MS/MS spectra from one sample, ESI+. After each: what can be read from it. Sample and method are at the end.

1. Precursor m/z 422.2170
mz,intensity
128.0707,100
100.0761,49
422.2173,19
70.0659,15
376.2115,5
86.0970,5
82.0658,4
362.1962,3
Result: The ion is C22H32NO7+. (p = 0.93). Energy setting: 27.5.

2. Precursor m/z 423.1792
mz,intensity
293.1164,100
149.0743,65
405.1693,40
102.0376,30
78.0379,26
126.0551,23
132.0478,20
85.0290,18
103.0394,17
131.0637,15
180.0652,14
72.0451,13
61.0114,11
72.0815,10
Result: Peaks explained: 293.1164 C11H21N2O5S+, 149.0743 C5H13N2OS+. C17H31N2O8S+; most likely C17H30N2O8S as [M+H]+. No structure assigned. (p = 0.96). Energy setting: 27.5.
Ranked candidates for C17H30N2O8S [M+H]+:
CC(C)(CO)C(O)C(=O)NCCC(=O)NCCSC(=O)CC(O)CCC(=O)O, p=0.11
CC(O)(CC(=O)O)CC(=O)SCCNC(=O)CCNC(=O)C(O)C(C)(C)CO (in silico), p=0.05
something else, p=0.84

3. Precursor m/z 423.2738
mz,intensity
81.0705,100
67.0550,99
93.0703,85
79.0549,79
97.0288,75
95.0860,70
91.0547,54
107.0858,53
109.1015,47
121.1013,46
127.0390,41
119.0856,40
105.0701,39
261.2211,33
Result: The ion is C24H39O6+. (p = 0.99). Energy setting: 27.5.

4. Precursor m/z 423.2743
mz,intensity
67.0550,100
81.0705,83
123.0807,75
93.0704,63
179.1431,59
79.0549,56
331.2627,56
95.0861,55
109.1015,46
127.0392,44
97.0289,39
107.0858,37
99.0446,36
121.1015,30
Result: Main product ions: 81.0705 C6H9+, 67.0550 C5H7+. The ion is C24H39O6+. (p = 0.99). Energy setting: 27.5.

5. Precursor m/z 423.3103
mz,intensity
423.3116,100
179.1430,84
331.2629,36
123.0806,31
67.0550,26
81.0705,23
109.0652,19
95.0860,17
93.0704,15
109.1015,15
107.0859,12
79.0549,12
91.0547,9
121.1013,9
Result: Peaks explained: 331.2629 C22H35O2+, 179.1430 C12H19O+, 123.0806 C8H11O+, 67.0550 C5H7+. C25H43O5+; most likely C25H42O5 as [M+H]+. No structure assigned. (p = 0.82). Energy setting: 27.5.
Ranked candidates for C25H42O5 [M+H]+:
CCCCCc1oc(C=CCCCCCCCCC(=O)OCC(O)CO)c(C)c1C (in silico), p=0.16
something else, p=0.84

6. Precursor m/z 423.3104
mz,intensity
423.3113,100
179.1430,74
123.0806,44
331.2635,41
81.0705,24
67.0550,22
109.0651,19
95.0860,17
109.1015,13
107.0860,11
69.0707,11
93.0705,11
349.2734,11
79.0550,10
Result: C25H43O5+; most likely C25H42O5 as [M+H]+. No structure assigned. (p = 0.83). Energy setting: 27.5.
Ranked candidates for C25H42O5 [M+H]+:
CCCCCc1oc(C=CCCCCCCCCC(=O)OCC(O)CO)c(C)c1C (in silico), p=0.16
something else, p=0.84

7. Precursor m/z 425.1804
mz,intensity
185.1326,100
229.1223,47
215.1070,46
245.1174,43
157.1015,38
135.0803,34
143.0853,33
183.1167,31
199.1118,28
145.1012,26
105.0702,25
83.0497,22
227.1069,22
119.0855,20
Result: C21H29O9+; most likely C21H28O9 as [M+H]+. No structure assigned. (p = 0.84). Energy setting: 27.5.

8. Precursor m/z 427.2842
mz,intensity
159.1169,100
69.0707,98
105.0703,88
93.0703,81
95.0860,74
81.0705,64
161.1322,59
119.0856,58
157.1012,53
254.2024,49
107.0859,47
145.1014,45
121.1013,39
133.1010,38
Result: The ion is C27H39O4+. (p = 0.92). Energy setting: 27.5.

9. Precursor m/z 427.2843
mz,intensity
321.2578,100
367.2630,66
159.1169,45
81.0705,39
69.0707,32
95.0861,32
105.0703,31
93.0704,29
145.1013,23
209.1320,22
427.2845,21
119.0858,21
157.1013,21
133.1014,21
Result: Assigned ions: 367.2630 C25H35O2+, 321.2578 C24H33+, 159.1169 C12H15+. The ion is C27H39O4+. (p = 0.92). Energy setting: 27.5.

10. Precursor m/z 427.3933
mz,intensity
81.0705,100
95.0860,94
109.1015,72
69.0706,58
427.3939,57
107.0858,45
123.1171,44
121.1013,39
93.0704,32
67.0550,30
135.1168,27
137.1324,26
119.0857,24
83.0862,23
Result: C30H51O+; most likely C30H50O as [M+H]+. No structure assigned. (p = 0.94). Energy setting: 27.5.
Ranked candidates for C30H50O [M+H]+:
Friedelin, CC1C(=O)CCC2C1(C)CCC1C2(C)CCC2(C)C3CC(C)(C)CCC3(C)CCC12C, p=0.48
Germanicol, CC1(C)C=C2C3CCC4C5(C)CCC(O)C(C)(C)C5CCC4(C)C3(C)CCC2(C)CC1, p=0.08
CC1C(=O)CCC2C1(C)CCC1(C)C3(C)CCC4(C)CCC(C)(C)CC4C3CCC21C, p=0.05
CC1CC(C)(C)CC2C1CCC1(C)C3CCC4(C)C(C)C(=O)CCC4C3(C)CCC21C, p=0.03
something else, p=0.36

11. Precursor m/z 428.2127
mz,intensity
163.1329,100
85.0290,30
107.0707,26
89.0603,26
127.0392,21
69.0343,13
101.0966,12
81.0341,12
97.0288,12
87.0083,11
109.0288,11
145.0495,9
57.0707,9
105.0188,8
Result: Peaks explained: 163.1329 C8H19O3+, 107.0707 C4H11O3+, 85.0290 C4H5O2+. C17H34NO11+; most likely C17H30O11 as [M+NH4]+. No structure assigned. Class: Organooxygen compounds. (p = 0.97). Energy setting: 27.5.
Ranked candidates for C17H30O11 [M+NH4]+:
CCCCOCCOCCOC1OC(COC(=O)CC(=O)O)C(O)C(O)C1O (in silico), p=0.22
something else, p=0.78

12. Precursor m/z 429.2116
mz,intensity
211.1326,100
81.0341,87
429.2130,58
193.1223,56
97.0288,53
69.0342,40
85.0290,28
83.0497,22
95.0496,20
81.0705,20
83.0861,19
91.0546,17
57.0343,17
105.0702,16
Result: The ion is C21H33O9+. (p = 0.99). Energy setting: 27.5.

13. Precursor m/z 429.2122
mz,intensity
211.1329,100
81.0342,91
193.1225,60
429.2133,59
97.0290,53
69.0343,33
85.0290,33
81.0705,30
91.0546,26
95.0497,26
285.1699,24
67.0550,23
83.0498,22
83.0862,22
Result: The ion is C21H33O9+. (p = 0.99). Energy setting: 27.5.

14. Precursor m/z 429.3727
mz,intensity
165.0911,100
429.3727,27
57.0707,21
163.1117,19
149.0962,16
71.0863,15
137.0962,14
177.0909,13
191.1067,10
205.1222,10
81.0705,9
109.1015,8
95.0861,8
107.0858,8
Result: Main product ions: 165.0911 C10H13O2+, 163.1117 C11H15O+, 57.0707 C4H9+. The ion is C29H49O2+. Class: Prenol lipids. (p = 0.98). Energy setting: 27.5.
Ranked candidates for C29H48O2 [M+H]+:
Cc1c(C)c2c(c(C)c1O)CCC(C)(C=CCC(C)CCCC(C)CCCC(C)C)O2, p=0.26
something else, p=0.74

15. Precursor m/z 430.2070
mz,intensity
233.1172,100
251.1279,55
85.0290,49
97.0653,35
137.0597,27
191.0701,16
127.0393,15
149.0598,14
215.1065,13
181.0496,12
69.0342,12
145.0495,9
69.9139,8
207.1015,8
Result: C20H32NO9+; most likely C20H28O9 as [M+NH4]+. No structure assigned. (p = 0.96). Energy setting: 27.5.

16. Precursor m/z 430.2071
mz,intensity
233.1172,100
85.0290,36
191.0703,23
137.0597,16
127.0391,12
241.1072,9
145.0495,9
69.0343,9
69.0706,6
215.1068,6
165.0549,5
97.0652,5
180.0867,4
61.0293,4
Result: Assigned ions: 233.1172 C14H17O3+, 191.0703 C11H11O3+, 85.0290 C4H5O2+. C20H32NO9+; most likely C20H28O9 as [M+NH4]+. No structure assigned. (p = 0.99). Energy setting: 27.5.

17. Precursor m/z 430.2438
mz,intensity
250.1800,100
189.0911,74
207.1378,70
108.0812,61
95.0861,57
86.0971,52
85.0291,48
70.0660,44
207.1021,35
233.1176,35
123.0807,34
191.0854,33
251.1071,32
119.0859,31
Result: The ion is C21H36NO8+. (p = 0.90). Energy setting: 27.5.

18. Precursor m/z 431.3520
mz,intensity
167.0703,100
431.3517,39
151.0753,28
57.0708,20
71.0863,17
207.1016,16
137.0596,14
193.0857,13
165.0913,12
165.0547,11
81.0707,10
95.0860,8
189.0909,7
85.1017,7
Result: The ion is C28H47O3+. (p = 0.99). Energy setting: 27.5.

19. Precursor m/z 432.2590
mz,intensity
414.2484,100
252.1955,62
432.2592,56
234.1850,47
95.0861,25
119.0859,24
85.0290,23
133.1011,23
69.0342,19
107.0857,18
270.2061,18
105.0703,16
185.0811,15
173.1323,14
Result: Fragments: 414.2484 C21H36NO7+, 252.1955 C15H26NO2+. C21H38NO8+; most likely C21H37NO8 as [M+H]+. No structure assigned. (p = 0.82). Energy setting: 27.5.

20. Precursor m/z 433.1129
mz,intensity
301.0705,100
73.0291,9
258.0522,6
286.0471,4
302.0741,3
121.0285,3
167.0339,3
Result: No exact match. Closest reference: Juglanin, O=c1c(OC2OC(CO)C(O)C2O)c(-c2ccc(O)cc2)oc2cc(O)cc(O)c12 ([M+H]+ 419.0973), shifted by +14.0157 (+CH2). (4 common, 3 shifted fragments) Ion C21H21O10+, neutral C21H20O10. The formula is firmer than the structure. Energy setting: 27.5.

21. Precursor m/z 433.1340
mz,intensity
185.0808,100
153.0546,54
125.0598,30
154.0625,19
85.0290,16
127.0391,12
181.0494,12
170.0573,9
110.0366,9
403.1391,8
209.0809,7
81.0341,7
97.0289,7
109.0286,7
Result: C18H25O12+; most likely C18H24O12 as [M+H]+. No structure assigned. (p = 0.98). Energy setting: 27.5.

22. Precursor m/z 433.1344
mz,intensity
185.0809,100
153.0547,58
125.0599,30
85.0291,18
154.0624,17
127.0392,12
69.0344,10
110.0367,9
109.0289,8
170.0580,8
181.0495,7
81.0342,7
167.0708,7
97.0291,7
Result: Main product ions: 185.0809 C9H13O4+, 153.0547 C8H9O3+, 127.0392 C6H7O3+, 125.0599 C7H9O2+, 85.0291 C4H5O2+, 69.0344 C4H5O+. C18H25O12+; most likely C18H24O12 as [M+H]+. No structure assigned. (p = 0.98). Energy setting: 27.5.

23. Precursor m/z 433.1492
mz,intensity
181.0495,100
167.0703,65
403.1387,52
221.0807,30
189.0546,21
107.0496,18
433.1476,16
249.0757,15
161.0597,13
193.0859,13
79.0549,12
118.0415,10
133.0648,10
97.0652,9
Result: Fragment formulas: 403.1387 C21H23O8+, 181.0495 C9H9O4+, 167.0703 C9H11O3+. C22H25O9+; most likely C22H24O9 as [M+H]+. No structure assigned. (p = 0.83). Energy setting: 27.5.
Ranked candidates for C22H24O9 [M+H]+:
C=C(C(=O)c1cc(OC)c(O)c(OC)c1)C(CO)C(=O)c1cc(OC)c(O)c(OC)c1, p=0.18
COc1cc(C2OC(=O)C3C(c4cc(OC)c(O)c(OC)c4)OCC23)cc(OC)c1O (in silico), p=0.09
something else, p=0.73

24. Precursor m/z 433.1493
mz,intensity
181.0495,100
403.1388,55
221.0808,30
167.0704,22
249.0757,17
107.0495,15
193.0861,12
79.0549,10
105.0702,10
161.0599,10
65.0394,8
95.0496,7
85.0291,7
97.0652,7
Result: C22H25O9+; most likely C22H24O9 as [M+H]+. No structure assigned. (p = 0.84). Energy setting: 27.5.
Ranked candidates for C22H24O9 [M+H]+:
C=C(C(=O)c1cc(OC)c(O)c(OC)c1)C(CO)C(=O)c1cc(OC)c(O)c(OC)c1, p=0.18
COc1cc(C2OC(=O)C3C(c4cc(OC)c(O)c(OC)c4)OCC23)cc(OC)c1O (in silico), p=0.09
something else, p=0.73

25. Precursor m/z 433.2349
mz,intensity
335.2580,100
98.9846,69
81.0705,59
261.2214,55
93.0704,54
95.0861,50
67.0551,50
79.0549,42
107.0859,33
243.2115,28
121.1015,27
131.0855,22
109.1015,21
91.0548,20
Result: C21H38O7P+; most likely C21H37O7P as [M+H]+. No structure assigned. Class: Glycerophospholipids. (p = 0.92). Energy setting: 27.5.

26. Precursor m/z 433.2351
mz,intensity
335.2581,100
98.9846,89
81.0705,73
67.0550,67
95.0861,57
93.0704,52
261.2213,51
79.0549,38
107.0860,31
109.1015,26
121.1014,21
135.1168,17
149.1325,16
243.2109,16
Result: C21H38O7P+; most likely C21H37O7P as [M+H]+. No structure assigned. (p = 0.92). Energy setting: 27.5.

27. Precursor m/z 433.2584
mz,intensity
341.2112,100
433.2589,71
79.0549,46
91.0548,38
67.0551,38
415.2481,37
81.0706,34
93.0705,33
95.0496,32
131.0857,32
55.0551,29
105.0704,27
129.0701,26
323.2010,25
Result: Assigned ions: 341.2112 C22H29O3+, 91.0548 C7H7+, 79.0549 C6H7+. The ion is C25H37O6+. (p = 1.00). Energy setting: 27.5.

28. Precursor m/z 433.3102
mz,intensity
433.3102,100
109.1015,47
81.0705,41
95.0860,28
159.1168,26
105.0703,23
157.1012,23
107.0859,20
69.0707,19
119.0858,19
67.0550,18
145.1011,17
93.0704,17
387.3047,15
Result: Fragment formulas: 109.1015 C8H13+, 95.0860 C7H11+, 81.0705 C6H9+. The ion is C30H41O2+. (p = 1.00). Energy setting: 27.5.

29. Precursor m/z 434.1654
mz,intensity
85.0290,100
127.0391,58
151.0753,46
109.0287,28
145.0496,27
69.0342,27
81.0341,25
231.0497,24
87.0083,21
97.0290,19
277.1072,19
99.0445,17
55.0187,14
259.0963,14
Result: Level 3: related to the [M+NH4]+ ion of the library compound, Cc1cc(OC2OC(COC(=O)CC(=O)O)C(O)C(O)C2O)c(C(C)C)cc1O, with +O -CH2 (+1.9793 Da). (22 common, 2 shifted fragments) Likely C18H24O11, observed as [M+NH4]+. The scaffold is a hypothesis. Energy setting: 27.5.

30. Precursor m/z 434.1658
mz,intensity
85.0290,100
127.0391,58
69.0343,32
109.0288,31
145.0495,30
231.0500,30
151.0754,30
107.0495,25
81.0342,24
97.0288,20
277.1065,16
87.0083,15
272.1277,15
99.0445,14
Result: C18H28NO11+; most likely C18H24O11 as [M+NH4]+. No structure assigned. (p = 0.97). Energy setting: 27.5.
Ranked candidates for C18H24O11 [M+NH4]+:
COc1cc(CCOC2OC(COC(=O)CC(=O)O)C(O)C(O)C2O)ccc1O (in silico), p=0.09
COc1ccc(CCOC2OC(COC(=O)CC(=O)O)C(O)C(O)C2O)cc1O (in silico), p=0.03
something else, p=0.88

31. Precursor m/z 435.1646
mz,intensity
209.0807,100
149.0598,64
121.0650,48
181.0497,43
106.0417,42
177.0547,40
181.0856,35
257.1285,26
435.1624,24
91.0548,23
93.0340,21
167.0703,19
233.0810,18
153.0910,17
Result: C22H27O9+; most likely C22H26O9 as [M+H]+. No structure assigned. (p = 0.78). Energy setting: 27.5.

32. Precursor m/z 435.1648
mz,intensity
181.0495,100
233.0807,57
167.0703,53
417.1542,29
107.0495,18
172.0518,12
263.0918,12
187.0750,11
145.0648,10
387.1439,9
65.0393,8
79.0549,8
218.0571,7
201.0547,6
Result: Main product ions: 233.0807 C13H13O4+, 181.0495 C9H9O4+. C22H27O9+; most likely C22H26O9 as [M+H]+. No structure assigned. (p = 0.99). Energy setting: 27.5.
Ranked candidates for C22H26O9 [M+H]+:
Ciwujiatone, COc1cc(C(=O)C2COC(c3cc(OC)c(O)c(OC)c3)C2CO)cc(OC)c1O, p=0.45
something else, p=0.55

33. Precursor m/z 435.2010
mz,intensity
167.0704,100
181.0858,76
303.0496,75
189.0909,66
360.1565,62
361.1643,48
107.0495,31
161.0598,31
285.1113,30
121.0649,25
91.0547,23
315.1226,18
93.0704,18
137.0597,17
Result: Fragments: 361.1643 C20H25O6+, 189.0909 C12H13O2+, 181.0858 C10H13O3+, 167.0704 C9H11O3+, 161.0598 C10H9O2+, 107.0495 C7H7O+. The ion is C23H31O8+. (p = 0.99). Energy setting: 27.5.

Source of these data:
Study organism: Liriodendron chinense
Instrument: Q Exactive
Study: Reference metabolome of Liriodendron chinense, several tissues, redundant spectra removed
